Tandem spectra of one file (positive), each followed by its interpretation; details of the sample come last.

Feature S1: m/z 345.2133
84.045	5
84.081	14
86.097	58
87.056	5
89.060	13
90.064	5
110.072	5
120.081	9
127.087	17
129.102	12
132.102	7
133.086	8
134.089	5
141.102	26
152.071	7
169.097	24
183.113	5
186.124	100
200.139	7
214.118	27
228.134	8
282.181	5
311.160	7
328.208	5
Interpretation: Likely formula C15H28N4O5 ([M+H]+, ion C15H29N4O5+). (p = 0.99). RT = 189 s.
Assigned peaks: 84.045 = C4H6NO+; 84.081 = C5H10N+; 86.097 = C5H12N+; 87.056 = C3H7N2O+; 89.060 = C4H9O2+; 110.072 = C5H8N3+; 127.087 = C6H11N2O+; 132.102 = C6H14NO2+; 133.086 = C6H13O3+; 141.102 = C7H13N2O+; 152.071 = C8H10NO2+; 169.097 = C8H13N2O2+; 183.113 = C9H15N2O2+; 186.124 = C8H16N3O2+; 200.139 = C9H18N3O2+; 214.118 = C9H16N3O3+; 228.134 = C10H18N3O3+; 282.181 = C14H24N3O3+

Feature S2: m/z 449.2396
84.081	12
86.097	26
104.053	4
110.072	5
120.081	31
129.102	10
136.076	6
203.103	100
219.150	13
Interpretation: Likely formula C22H32N4O6 ([M+H]+, ion C22H33N4O6+). Likely class: Polypeptides. (p = 0.99). RT = 194 s.
Possible structures for C22H32N4O6 [M+H]+ (probability): CC(C)C(N)C(=O)NC(Cc1ccccc1)C(=O)N1CCCC1C(=O)NC(CO)C(=O)O (in silico): 0.16; CC(C)C(NC(=O)C(N)Cc1ccccc1)C(=O)N1CCCC1C(=O)NC(CO)C(=O)O (in silico): 0.03; other: 0.81
Assigned peaks: 84.081 = C5H10N+; 86.097 = C5H12N+; 110.072 = C5H8N3+; 136.076 = C8H10NO+; 203.103 = C8H15N2O4+; 219.150 = C13H19N2O+

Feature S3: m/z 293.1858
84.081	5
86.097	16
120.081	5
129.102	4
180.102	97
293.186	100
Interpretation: The ion is C16H25N2O3+. Likely class: Carboxylic acids and derivatives. (p = 0.99). RT = 202 s.
Assigned peaks: 84.081 = C5H10N+; 86.097 = C5H12N+; 180.102 = C10H14NO2+; 293.186 = C16H25N2O3+ (precursor)

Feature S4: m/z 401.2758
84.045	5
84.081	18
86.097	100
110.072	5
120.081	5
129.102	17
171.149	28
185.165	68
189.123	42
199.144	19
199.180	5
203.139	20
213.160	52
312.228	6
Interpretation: Likely formula C19H36N4O5 ([M+H]+, ion C19H37N4O5+). (p = 0.98). RT = 203 s.
Assigned peaks: 84.045 = C4H6NO+; 84.081 = C5H10N+; 86.097 = C5H12N+; 110.072 = C5H8N3+; 171.149 = C9H19N2O+; 185.165 = C10H21N2O+; 189.123 = C8H17N2O3+; 199.144 = C10H19N2O2+; 199.180 = C11H23N2O+; 203.139 = C9H19N2O3+; 213.160 = C11H21N2O2+; 312.228 = C16H30N3O3+

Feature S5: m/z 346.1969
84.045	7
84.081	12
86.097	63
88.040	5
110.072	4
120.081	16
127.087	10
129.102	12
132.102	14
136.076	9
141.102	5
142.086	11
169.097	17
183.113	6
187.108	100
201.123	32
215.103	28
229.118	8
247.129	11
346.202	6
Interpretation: Likely formula C15H27N3O6 ([M+H]+, ion C15H28N3O6+). Likely class: Polypeptides. (p = 0.98). RT = 199 s.
Possible structures for C15H27N3O6 [M+H]+ (probability): Val-Asp-Ile, CCC(C)C(NC(=O)C(CC(=O)O)NC(=O)C(N)C(C)C)C(=O)O: 0.06; Asp-Val-Ile, CCC(C)C(NC(=O)C(NC(=O)C(N)CC(=O)O)C(C)C)C(=O)O: 0.04; Leu-Asp-Val, CC(C)CC(N)C(=O)NC(CC(=O)O)C(=O)NC(C(=O)O)C(C)C: 0.04; Val-Asp-Leu, CC(C)CC(NC(=O)C(CC(=O)O)NC(=O)C(N)C(C)C)C(=O)O: 0.03; Asp-Val-Leu, CC(C)CC(NC(=O)C(NC(=O)C(N)CC(=O)O)C(C)C)C(=O)O: 0.03; other: 0.80
Assigned peaks: 84.045 = C4H6NO+; 84.081 = C5H10N+; 86.097 = C5H12N+; 88.040 = C3H6NO2+; 110.072 = C5H8N3+; 127.087 = C6H11N2O+; 132.102 = C6H14NO2+; 136.076 = C8H10NO+; 141.102 = C7H13N2O+; 142.086 = C7H12NO2+; 169.097 = C8H13N2O2+; 183.113 = C9H15N2O2+; 187.108 = C8H15N2O3+; 201.123 = C9H17N2O3+; 215.103 = C9H15N2O4+; 229.118 = C10H17N2O4+; 247.129 = C10H19N2O5+; 346.202 = C15H28N3O6+ (precursor)

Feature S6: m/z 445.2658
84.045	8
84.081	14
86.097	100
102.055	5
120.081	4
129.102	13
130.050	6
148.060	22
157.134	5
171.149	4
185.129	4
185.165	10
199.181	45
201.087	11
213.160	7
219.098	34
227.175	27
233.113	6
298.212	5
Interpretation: Likely formula C20H36N4O7 ([M+H]+, ion C20H37N4O7+). (p = 0.97). RT = 186 s.
Assigned peaks: 84.045 = C4H6NO+; 84.081 = C5H10N+; 86.097 = C5H12N+; 102.055 = C4H8NO2+; 130.050 = C5H8NO3+; 148.060 = C5H10NO4+; 157.134 = C8H17N2O+; 171.149 = C9H19N2O+; 185.129 = C9H17N2O2+; 185.165 = C10H21N2O+; 199.181 = C11H23N2O+; 201.087 = C8H13N2O4+; 213.160 = C11H21N2O2+; 219.098 = C8H15N2O5+; 227.175 = C12H23N2O2+; 298.212 = C15H28N3O3+

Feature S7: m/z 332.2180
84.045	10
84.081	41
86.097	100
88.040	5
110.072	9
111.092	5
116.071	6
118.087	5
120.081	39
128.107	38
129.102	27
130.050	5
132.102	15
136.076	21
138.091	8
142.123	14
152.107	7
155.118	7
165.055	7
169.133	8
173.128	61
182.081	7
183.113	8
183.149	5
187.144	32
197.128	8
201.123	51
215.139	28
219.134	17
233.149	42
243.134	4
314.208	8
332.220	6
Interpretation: Likely formula C15H29N3O5 ([M+H]+, ion C15H30N3O5+). Likely class: Polypeptides. (p = 0.97). RT = 202 s.
Possible structures for C15H29N3O5 [M+H]+ (probability): Val-Thr-Ile, CCC(C)C(NC(=O)C(NC(=O)C(N)C(C)C)C(C)O)C(=O)O: 0.08; Val-Thr-Leu, CC(C)CC(NC(=O)C(NC(=O)C(N)C(C)C)C(C)O)C(=O)O: 0.06; other: 0.86
Assigned peaks: 84.045 = C4H6NO+; 84.081 = C5H10N+; 86.097 = C5H12N+; 88.040 = C3H6NO2+; 110.072 = C5H8N3+; 111.092 = C6H11N2+; 116.071 = C5H10NO2+; 118.087 = C5H12NO2+; 128.107 = C7H14NO+; 130.050 = C5H8NO3+; 132.102 = C6H14NO2+; 136.076 = C8H10NO+; 138.091 = C8H12NO+; 142.123 = C8H16NO+; 152.107 = C9H14NO+; 155.118 = C8H15N2O+; 165.055 = C9H9O3+; 169.133 = C9H17N2O+; 173.128 = C8H17N2O2+; 182.081 = C9H12NO3+; 183.113 = C9H15N2O2+; 183.149 = C10H19N2O+; 187.144 = C9H19N2O2+; 197.128 = C10H17N2O2+; 201.123 = C9H17N2O3+; 215.139 = C10H19N2O3+; 219.134 = C9H19N2O4+; 233.149 = C10H21N2O4+; 243.134 = C11H19N2O4+; 314.208 = C15H28N3O4+; 332.220 = C15H30N3O5+ (precursor)

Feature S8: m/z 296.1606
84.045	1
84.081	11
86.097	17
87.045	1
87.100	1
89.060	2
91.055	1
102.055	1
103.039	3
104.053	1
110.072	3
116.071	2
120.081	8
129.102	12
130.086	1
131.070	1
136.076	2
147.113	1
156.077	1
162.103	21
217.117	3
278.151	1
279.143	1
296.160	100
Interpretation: Best ion formula, uncertain: C14H22N3O4+. Likely class: Carboxylic acids and derivatives. (p = 0.60). RT = 203 s.
Assigned peaks: 84.045 = C4H6NO+; 84.081 = C5H10N+; 86.097 = C5H12N+; 87.045 = C4H7O2+; 91.055 = C7H7+; 102.055 = C4H8NO2+; 103.039 = C4H7O3+; 110.072 = C5H8N3+; 116.071 = C5H10NO2+; 130.086 = C6H12NO2+; 131.070 = C6H11O3+; 136.076 = C8H10NO+; 147.113 = C6H15N2O2+; 156.077 = C6H10N3O2+; 162.103 = C9H12N3+; 278.151 = C14H20N3O3+; 296.160 = C14H22N3O4+ (precursor)

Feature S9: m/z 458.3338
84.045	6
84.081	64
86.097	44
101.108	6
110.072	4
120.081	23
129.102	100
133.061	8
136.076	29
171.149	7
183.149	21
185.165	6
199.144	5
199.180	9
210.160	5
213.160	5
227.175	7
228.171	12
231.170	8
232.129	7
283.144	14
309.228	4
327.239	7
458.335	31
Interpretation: Likely formula C22H43N5O5 ([M+H]+, ion C22H44N5O5+). (p = 0.98). RT = 184 s.
Assigned peaks: 84.045 = C4H6NO+; 84.081 = C5H10N+; 86.097 = C5H12N+; 101.108 = C5H13N2+; 110.072 = C5H8N3+; 133.061 = C4H9N2O3+; 136.076 = C8H10NO+; 171.149 = C9H19N2O+; 183.149 = C10H19N2O+; 185.165 = C10H21N2O+; 199.144 = C10H19N2O2+; 199.180 = C11H23N2O+; 210.160 = C11H20N3O+; 213.160 = C11H21N2O2+; 227.175 = C12H23N2O2+; 228.171 = C11H22N3O2+; 231.170 = C11H23N2O3+; 232.129 = C9H18N3O4+; 309.228 = C16H29N4O2+; 327.239 = C16H31N4O3+; 458.335 = C22H44N5O5+ (precursor)

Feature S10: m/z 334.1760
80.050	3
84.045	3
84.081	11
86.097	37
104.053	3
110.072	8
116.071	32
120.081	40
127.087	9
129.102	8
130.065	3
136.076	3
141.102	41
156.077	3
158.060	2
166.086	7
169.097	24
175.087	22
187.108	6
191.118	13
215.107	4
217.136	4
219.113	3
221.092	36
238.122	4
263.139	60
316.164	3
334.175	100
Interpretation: Unassigned. RT = 205 s

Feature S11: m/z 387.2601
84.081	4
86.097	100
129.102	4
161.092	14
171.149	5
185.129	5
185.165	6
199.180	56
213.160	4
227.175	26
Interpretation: Likely formula C18H34N4O5 ([M+H]+, ion C18H35N4O5+). Likely class: Polypeptides. (p = 0.97). RT = 188 s.
Assigned peaks: 84.081 = C5H10N+; 86.097 = C5H12N+; 161.092 = C6H13N2O3+; 171.149 = C9H19N2O+; 185.129 = C9H17N2O2+; 185.165 = C10H21N2O+; 199.180 = C11H23N2O+; 213.160 = C11H21N2O2+; 227.175 = C12H23N2O2+

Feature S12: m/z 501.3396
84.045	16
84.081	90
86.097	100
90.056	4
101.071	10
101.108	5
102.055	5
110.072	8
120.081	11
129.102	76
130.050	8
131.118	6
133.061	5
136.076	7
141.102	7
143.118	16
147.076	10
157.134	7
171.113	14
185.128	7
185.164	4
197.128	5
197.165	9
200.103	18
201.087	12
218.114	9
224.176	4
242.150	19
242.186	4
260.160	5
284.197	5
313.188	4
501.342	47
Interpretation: Likely formula C23H44N6O6 ([M+H]+, ion C23H45N6O6+). (p = 0.96). RT = 186 s.
Assigned peaks: 84.045 = C4H6NO+; 84.081 = C5H10N+; 86.097 = C5H12N+; 90.056 = C3H8NO2+; 101.071 = C4H9N2O+; 101.108 = C5H13N2+; 102.055 = C4H8NO2+; 110.072 = C5H8N3+; 130.050 = C5H8NO3+; 131.118 = C6H15N2O+; 133.061 = C4H9N2O3+; 136.076 = C8H10NO+; 141.102 = C7H13N2O+; 143.118 = C7H15N2O+; 147.076 = C5H11N2O3+; 157.134 = C8H17N2O+; 171.113 = C8H15N2O2+; 185.128 = C9H17N2O2+; 185.164 = C10H21N2O+; 197.128 = C10H17N2O2+; 197.165 = C11H21N2O+; 200.103 = C8H14N3O3+; 201.087 = C8H13N2O4+; 218.114 = C8H16N3O4+; 224.176 = C12H22N3O+; 242.150 = C11H20N3O3+; 260.160 = C11H22N3O4+; 284.197 = C14H26N3O3+; 313.188 = C14H25N4O4+; 501.342 = C23H45N6O6+ (precursor)

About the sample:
Source given for the study: Lingulodinium
MS platform: Q Exactive
Preparation in this study: PPL solid-phase extraction of seawater DOM and sea spray aerosol samples; untargeted LC-MS/MS on a Q Exactive in positive mode.
This injection: setting: coastal pier, red tide bloom; material: seawater dissolved organic matter (PPL extracted); method: positive mode
Project: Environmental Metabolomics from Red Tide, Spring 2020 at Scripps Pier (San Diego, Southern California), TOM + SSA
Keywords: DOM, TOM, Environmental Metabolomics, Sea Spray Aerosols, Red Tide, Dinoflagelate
